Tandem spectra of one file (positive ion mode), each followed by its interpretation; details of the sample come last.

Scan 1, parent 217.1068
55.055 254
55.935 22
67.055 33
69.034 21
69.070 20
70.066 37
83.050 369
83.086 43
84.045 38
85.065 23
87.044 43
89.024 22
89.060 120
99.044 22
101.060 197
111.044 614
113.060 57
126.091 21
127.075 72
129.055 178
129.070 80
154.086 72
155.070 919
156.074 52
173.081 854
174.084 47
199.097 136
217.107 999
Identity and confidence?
Composition C10H17O5+; not identified further. (p = 0.99). Elutes at 1.0 min.
Peak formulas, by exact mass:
  55.055 C4H7+
  83.050 C5H7O+
  83.086 C6H11+
  87.044 C4H7O2+
  89.060 C4H9O2+
  101.060 C5H9O2+
  111.044 C6H7O2+
  113.060 C6H9O2+
  127.075 C7H11O2+ (C3H6O3 lost)
  129.055 C6H9O3+ (C4H8O2 lost)
  155.070 C8H11O3+ (C2H6O2 lost)
  173.081 C8H13O4+ (C2H4O lost)
  199.097 C10H15O4+ (H2O lost)
  217.107 C10H17O5+ precursor

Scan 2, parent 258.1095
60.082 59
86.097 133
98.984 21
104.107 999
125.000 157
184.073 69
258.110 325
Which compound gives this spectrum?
Unassigned. Elutes at 0.8 min.

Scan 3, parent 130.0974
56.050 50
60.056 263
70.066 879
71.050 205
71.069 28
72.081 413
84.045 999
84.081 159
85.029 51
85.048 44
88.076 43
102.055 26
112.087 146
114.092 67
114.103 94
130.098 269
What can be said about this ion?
Composition C5H12N3O+; not identified further. (p = 0.98). Elutes at 0.8 min.
Peak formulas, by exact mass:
  56.050 C3H6N+ (C2H6N2O lost)
  70.066 C4H8N+ (CH4N2O lost)
  71.050 C4H7O+ (CH5N3 lost)
  72.081 C4H10N+ (CH2N2O lost)
  84.045 C4H6NO+ (CH6N2 lost)
  88.076 C4H10NO+ (CH2N2 lost)
  112.087 C5H10N3+ (H2O lost)
  130.098 C5H12N3O+ precursor
Candidates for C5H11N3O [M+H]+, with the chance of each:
  4-guanidinobutanal, N=C(N)NCCCC=O: 0.24
  2-hydroxypyrrolidine-1-carboximidamide, N=C(N)N1CCCC1O: 0.04
  something else: 0.72

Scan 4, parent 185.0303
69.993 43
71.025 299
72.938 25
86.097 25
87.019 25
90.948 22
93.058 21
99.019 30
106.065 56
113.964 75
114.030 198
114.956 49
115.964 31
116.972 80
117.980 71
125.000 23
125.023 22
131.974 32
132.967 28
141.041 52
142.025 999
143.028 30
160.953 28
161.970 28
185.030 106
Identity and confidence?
C5H5N4O4+; most likely C5H4N4O4 as [M+H]+. No structure assigned. Class: Imidazopyrimidines. (p = 0.96). Elutes at 1.1 min.
Peak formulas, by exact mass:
  69.993 C2NO2+
  71.025 C2H3N2O+
  114.030 C3H4N3O2+ (C2HNO2 lost)
  141.041 C4H5N4O2+ (CO2 lost)
  142.025 C4H4N3O3+ (HNCO lost)
  185.030 C5H5N4O4+ precursor
Candidates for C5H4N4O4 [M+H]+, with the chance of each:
  5-Hydroxyisourate, O=C1N=C(O)C2(O)NC(O)=NC2=N1: 0.36
  1,3,6,8-Tetraazaspiro[4.4]nonane-2,4,7,9-tetrone, O=C1NC(=O)C2(N1)NC(=O)NC2=O: 0.22
  4-hydroxy-3,9-dihydropurine-2,6,8-trione, O=C1N=C2C(=O)NC(=O)NC2(O)N1: 0.10
  O=C1NC(=O)C23NC(=O)NC2(N1)O3: 0.07
  8,8-dihydroxy-3H-purine-2,6-dione, O=c1[nH]c(=O)c2c([nH]1)=NC(O)(O)N=2: 0.07
  something else: 0.18

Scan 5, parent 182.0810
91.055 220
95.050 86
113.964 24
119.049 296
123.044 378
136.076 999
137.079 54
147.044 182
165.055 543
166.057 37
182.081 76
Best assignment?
Composition C9H12NO3+; not identified further. Class: Carboxylic acids and derivatives. (p = 1.00). Elutes at 1.2 min.
Peak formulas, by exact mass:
  91.055 C7H7+ (C2H5NO3 lost)
  95.050 C6H7O+ (C3H5NO2 lost)
  119.049 C8H7O+ (CH5NO2 lost)
  123.044 C7H7O2+ (C2H5NO lost)
  136.076 C8H10NO+ (CH2O2 lost)
  147.044 C9H7O2+ (H2O + NH3 lost)
  165.055 C9H9O3+ (NH3 lost)
  182.081 C9H12NO3+ precursor

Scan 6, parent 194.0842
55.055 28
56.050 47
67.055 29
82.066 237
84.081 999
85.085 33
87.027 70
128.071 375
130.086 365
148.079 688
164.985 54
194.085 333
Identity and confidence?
C7H16NO3S+; most likely C7H15NO3S as [M+H]+. No structure assigned. Class: Carboxylic acids and derivatives. (p = 0.89). Elutes at 0.9 min.
Peak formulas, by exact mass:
  56.050 C3H6N+
  82.066 C5H8N+
  84.081 C5H10N+
  87.027 C4H7S+
  128.071 C6H10NO2+ (CH6OS lost)
  130.086 C6H12NO2+ (CH4OS lost)
  148.079 C6H14NOS+ (CH2O2 lost)
  194.085 C7H16NO3S+ precursor

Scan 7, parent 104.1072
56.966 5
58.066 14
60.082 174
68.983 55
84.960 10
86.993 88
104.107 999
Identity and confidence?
Choline, C[N+](C)(C)CCO; C5H14NO, [M]+. No standard was run. Class: Organonitrogen compounds. (p = 0.91). Elutes at 0.7 min.
Peak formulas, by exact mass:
  58.066 C3H8N+ dimethyliminium
  60.082 C3H10N+ protonated trimethylamine
  104.107 C5H14NO+ precursor
Candidates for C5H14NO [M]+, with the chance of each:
  Choline, C[N+](C)(C)CCO: 0.91
  something else: 0.09

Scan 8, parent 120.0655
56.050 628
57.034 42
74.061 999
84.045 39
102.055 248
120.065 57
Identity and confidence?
C4H10NO3+; most likely C4H9NO3 as [M+H]+. No structure assigned. Class: Carboxylic acids and derivatives. (p = 1.00). Elutes at 0.8 min.
Peak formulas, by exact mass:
  56.050 C3H6N+ (CH2O2 + H2O lost)
  57.034 C3H5O+ (CH5NO2 lost)
  74.061 C3H8NO+ (CH2O2 lost)
  102.055 C4H8NO2+ (H2O lost)
  120.065 C4H10NO3+ precursor
Candidates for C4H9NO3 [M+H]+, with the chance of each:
  threonine, CC(O)C(N)C(=O)O: 0.16
  something else: 0.84

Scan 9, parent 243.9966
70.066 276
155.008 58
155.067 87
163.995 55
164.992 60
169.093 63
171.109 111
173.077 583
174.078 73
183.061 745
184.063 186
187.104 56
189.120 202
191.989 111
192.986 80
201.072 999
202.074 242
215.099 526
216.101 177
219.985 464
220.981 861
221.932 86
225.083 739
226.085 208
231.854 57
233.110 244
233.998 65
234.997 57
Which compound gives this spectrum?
Not annotated. Elutes at 0.7 min.

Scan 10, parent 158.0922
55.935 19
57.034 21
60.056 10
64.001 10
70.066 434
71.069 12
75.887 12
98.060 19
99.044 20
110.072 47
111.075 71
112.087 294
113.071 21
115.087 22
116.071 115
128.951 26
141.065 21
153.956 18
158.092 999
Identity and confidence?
Composition C6H12N3O2+; not identified further. Class: Carboxylic acids and derivatives. (p = 1.00). Elutes at 0.7 min.
Peak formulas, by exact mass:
  57.034 C3H5O+
  70.066 C4H8N+ (C2H4N2O2 lost)
  98.060 C5H8NO+ (CH4N2O lost)
  99.044 C5H7O2+ (CH5N3 lost)
  110.072 C5H8N3+ (CH4O2 lost)
  112.087 C5H10N3+ (CH2O2 lost)
  113.071 C5H9N2O+ (CH3NO lost)
  115.087 C5H11N2O+ (HNCO lost)
  116.071 C5H10NO2+ (CH2N2 lost)
  158.092 C6H12N3O2+ precursor

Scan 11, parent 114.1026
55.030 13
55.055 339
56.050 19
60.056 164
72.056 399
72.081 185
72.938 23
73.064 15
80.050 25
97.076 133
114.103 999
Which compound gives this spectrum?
C5H12N3+; most likely C5H11N3 as [M+H]+. No structure assigned. (p = 0.94). Elutes at 0.6 min.
Peak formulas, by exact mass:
  55.055 C4H7+ (CH5N3 lost)
  56.050 C3H6N+ (C2H6N2 lost)
  72.081 C4H10N+ (CH2N2 lost)
  97.076 C5H9N2+ (NH3 lost)
  114.103 C5H12N3+ precursor
Candidates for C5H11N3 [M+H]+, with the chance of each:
  2-but-3-enylguanidine, C=CCCN=C(N)N: 0.05
  pyrrolidine-1-carboximidamide, N=C(N)N1CCCC1: 0.05
  4,5,6,7-tetrahydro-1H-1,3-diazepin-2-amine, NC1=NCCCCN1: 0.03
  something else: 0.87

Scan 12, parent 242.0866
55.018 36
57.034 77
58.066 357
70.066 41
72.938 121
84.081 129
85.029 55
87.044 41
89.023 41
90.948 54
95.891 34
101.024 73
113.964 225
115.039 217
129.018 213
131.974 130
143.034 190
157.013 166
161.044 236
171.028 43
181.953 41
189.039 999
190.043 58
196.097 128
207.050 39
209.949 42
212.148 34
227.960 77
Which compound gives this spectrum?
Composition C7H16NO8+; not identified further. (p = 1.00). Elutes at 1.0 min.
Peak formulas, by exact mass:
  57.034 C3H5O+
  85.029 C4H5O2+
  87.044 C4H7O2+
  89.023 C3H5O3+
  101.024 C4H5O3+
  115.039 C5H7O3+
  129.018 C5H5O4+
  143.034 C6H7O4+ (CH9NO4 lost)
  157.013 C6H5O5+ (CH11NO3 lost)
  161.044 C6H9O5+ (CH7NO3 lost)
  171.028 C7H7O5+ (H9NO3 lost)
  189.039 C7H9O6+ (2 H2O + NH3 lost)

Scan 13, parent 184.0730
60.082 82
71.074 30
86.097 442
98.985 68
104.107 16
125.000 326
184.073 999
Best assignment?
[M]+, C5H15NO4P, C[N+](C)(C)CCOP(=O)(O)O, Phosphocholine [level 2]. Compound class: Organonitrogen compounds. Elutes at 0.9 min.
Peak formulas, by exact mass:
  60.082 C3H10N+ protonated trimethylamine
  86.097 C5H12N+ (H3PO4 lost)
  98.985 H4O4P+ (C5H11N lost)
  104.107 C5H14NO+ choline
  125.000 C2H6O4P+ (C3H9N lost)
  184.073 C5H15NO4P+ precursor

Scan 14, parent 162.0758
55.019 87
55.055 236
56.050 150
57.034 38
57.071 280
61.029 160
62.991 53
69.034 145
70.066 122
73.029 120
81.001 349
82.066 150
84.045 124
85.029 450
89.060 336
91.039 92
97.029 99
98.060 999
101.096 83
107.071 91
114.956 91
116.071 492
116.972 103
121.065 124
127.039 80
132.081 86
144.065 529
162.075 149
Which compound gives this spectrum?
C6H12NO4+; most likely C6H11NO4 as [M+H]+. No structure assigned. (p = 0.85). Elutes at 0.9 min.
Peak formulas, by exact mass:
  55.019 C3H3O+
  55.055 C4H7+
  56.050 C3H6N+
  57.071 C4H9+
  61.029 C2H5O2+
  69.034 C4H5O+ (C2H7NO3 lost)
  70.066 C4H8N+ (C2H4O4 lost)
  73.029 C3H5O2+ (C3H7NO2 lost)
  82.066 C5H8N+ (CH4O4 lost)
  84.045 C4H6NO+ (C2H6O3 lost)
  85.029 C4H5O2+ (C2H7NO2 lost)
  89.060 C4H9O2+ (C2H3NO2 lost)
  91.039 C3H7O3+ (C3H5NO lost)
  97.029 C5H5O2+ (CH7NO2 lost)
  98.060 C5H8NO+ (CH2O2 + H2O lost)
  107.071 C4H11O3+ (C2HNO lost)
  116.071 C5H10NO2+ (CH2O2 lost)
  127.039 C6H7O3+ (H2O + NH3 lost)
  144.065 C6H10NO3+ (H2O lost)
  162.075 C6H12NO4+ precursor
Candidates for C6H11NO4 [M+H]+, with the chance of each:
  Aminoadipate, NC(CCCC(=O)O)C(=O)O: 0.20
  2-Amino-3-methylpentanedioic acid, CC(CC(=O)O)C(N)C(=O)O: 0.04
  something else: 0.76

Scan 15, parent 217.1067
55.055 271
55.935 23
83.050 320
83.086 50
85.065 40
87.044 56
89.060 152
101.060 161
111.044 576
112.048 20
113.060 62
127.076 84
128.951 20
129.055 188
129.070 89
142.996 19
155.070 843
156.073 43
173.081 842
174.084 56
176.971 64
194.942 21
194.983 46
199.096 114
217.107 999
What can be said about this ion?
Composition C10H17O5+; not identified further. (p = 0.99). Elutes at 0.4 min.
Peak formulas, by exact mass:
  55.055 C4H7+
  83.050 C5H7O+
  83.086 C6H11+
  85.065 C5H9O+
  87.044 C4H7O2+
  89.060 C4H9O2+
  101.060 C5H9O2+
  111.044 C6H7O2+
  113.060 C6H9O2+
  127.076 C7H11O2+ (C3H6O3 lost)
  129.055 C6H9O3+ (C4H8O2 lost)
  155.070 C8H11O3+ (C2H6O2 lost)
  173.081 C8H13O4+ (C2H4O lost)
  199.096 C10H15O4+ (H2O lost)
  217.107 C10H17O5+ precursor

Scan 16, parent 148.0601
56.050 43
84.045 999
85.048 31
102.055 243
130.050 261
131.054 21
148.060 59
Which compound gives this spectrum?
[M+H]+ of glutamic acid (C5H9NO4); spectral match. NC(CCC(=O)O)C(=O)O. (Organic acids and derivatives / Carboxylic acids and derivatives). Elutes at 0.8 min.
Peak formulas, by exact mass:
  56.050 C3H6N+ (C2H4O4 lost)
  84.045 C4H6NO+ (CH2O2 + H2O lost)
  102.055 C4H8NO2+ (CH2O2 lost)
  130.050 C5H8NO3+ (H2O lost)
  148.060 C5H10NO4+ precursor

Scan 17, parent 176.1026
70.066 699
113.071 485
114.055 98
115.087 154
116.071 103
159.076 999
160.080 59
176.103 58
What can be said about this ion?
Citrulline, C6H13N3O3, [M+H]+, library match (level 2). SMILES NC(=O)NCCCC(N)C(=O)O. Belongs to Organic acids and derivatives > Carboxylic acids and derivatives. Elutes at 0.8 min.
Peak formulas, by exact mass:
  70.066 C4H8N+
  113.071 C5H9N2O+ (CH5NO2 lost)
  114.055 C5H8NO2+ (CH6N2O lost)
  115.087 C5H11N2O+ (CH3NO2 lost)
  116.071 C5H10NO2+ (*CCCC(N)C(=O)O)
  159.076 C6H11N2O3+ (NH3 lost)
  176.103 C6H14N3O3+ precursor

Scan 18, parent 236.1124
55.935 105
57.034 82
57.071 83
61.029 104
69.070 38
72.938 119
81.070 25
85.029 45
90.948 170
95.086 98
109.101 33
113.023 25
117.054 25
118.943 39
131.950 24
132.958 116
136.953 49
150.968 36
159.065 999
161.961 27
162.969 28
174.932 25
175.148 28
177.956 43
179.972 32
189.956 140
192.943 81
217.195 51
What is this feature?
Composition C9H18NO6+; not identified further. (p = 0.99). Elutes at 1.0 min.
Peak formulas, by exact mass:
  57.034 C3H5O+
  57.071 C4H9+
  61.029 C2H5O2+
  85.029 C4H5O2+
  95.086 C7H11+
  159.065 C7H11O4+ (C2H7NO2 lost)
Candidates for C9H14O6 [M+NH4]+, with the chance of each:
  triacetin, CC(=O)OCC(COC(C)=O)OC(C)=O: 0.36
  something else: 0.64

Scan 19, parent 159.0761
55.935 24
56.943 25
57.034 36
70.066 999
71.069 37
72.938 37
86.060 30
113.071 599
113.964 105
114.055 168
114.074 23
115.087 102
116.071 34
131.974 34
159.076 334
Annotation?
Composition C6H11N2O3+; not identified further. Class: Carboxylic acids and derivatives. (p = 1.00) May be an in-source fragment of scan 17. Elutes at 0.8 min.
Peak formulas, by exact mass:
  70.066 C4H8N+ (C2H3NO3 lost)
  113.071 C5H9N2O+ (CH2O2 lost)
  114.055 C5H8NO2+ (CH3NO lost)
  115.087 C5H11N2O+ (CO2 lost)
  159.076 C6H11N2O3+ precursor

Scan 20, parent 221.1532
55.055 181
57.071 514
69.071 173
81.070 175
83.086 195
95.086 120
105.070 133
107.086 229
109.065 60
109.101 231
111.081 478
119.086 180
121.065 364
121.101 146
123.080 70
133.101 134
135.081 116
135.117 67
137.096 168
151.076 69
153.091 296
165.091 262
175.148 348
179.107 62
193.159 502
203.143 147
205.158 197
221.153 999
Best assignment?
Composition C14H21O2+; not identified further. (p = 1.00). Elutes at 0.5 min.
Peak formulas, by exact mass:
  55.055 C4H7+
  57.071 C4H9+
  69.071 C5H9+
  81.070 C6H9+
  83.086 C6H11+
  95.086 C7H11+
  105.070 C8H9+
  107.086 C8H11+
  109.065 C7H9O+
  109.101 C8H13+
  111.081 C7H11O+
  119.086 C9H11+
  121.065 C8H9O+
  121.101 C9H13+
  123.080 C8H11O+ (C6H10O lost)
  133.101 C10H13+ (C4H8O2 lost)
  135.081 C9H11O+ (C5H10O lost)
  135.117 C10H15+ (C4H6O2 lost)
  137.096 C9H13O+ (C5H8O lost)
  151.076 C9H11O2+ (C5H10 lost)
  153.091 C9H13O2+ (C5H8 lost)
  165.091 C10H13O2+ (C4H8 lost)
  175.148 C13H19+ (CH2O2 lost)
  179.107 C11H15O2+ (C3H6 lost)
  193.159 C13H21O+ (CO lost)
  203.143 C14H19O+ (H2O lost)
  221.153 C14H21O2+ precursor

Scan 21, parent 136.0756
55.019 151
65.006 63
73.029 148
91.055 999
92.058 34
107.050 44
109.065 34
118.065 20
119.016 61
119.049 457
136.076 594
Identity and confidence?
Composition C8H10NO+; not identified further. Possibly formed in the source. (p = 1.00). Elutes at 1.2 min.
Peak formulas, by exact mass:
  55.019 C3H3O+ (C5H7N lost)
  91.055 C7H7+ (CH3NO lost)
  107.050 C7H7O+ (CH3N lost)
  119.049 C8H7O+ (NH3 lost)
  136.076 C8H10NO+ precursor

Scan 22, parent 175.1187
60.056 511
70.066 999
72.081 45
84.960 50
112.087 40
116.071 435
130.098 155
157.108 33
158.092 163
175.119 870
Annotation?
C6H14N4O2, seen as [M+H]+. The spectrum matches Arginine, N=C(N)NCCCC(N)C(=O)O (MSI level 2). Class: Organic acids and derivatives > Carboxylic acids and derivatives. Elutes at 0.6 min.
Peak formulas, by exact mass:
  70.066 C4H8N+
  72.081 C4H10N+
  112.087 C5H10N3+ (CH5NO2 lost)
  116.071 C5H10NO2+ (*CCCC(N)C(=O)O)
  130.098 C5H12N3O+ (CH3NO lost)
  158.092 C6H12N3O2+ (NH3 lost)
  175.119 C6H15N4O2+ precursor

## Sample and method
Run type: pooled QC
Study: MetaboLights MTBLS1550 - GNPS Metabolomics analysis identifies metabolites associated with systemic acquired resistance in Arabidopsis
Keywords: GNPS Metabolomics MetaboLights
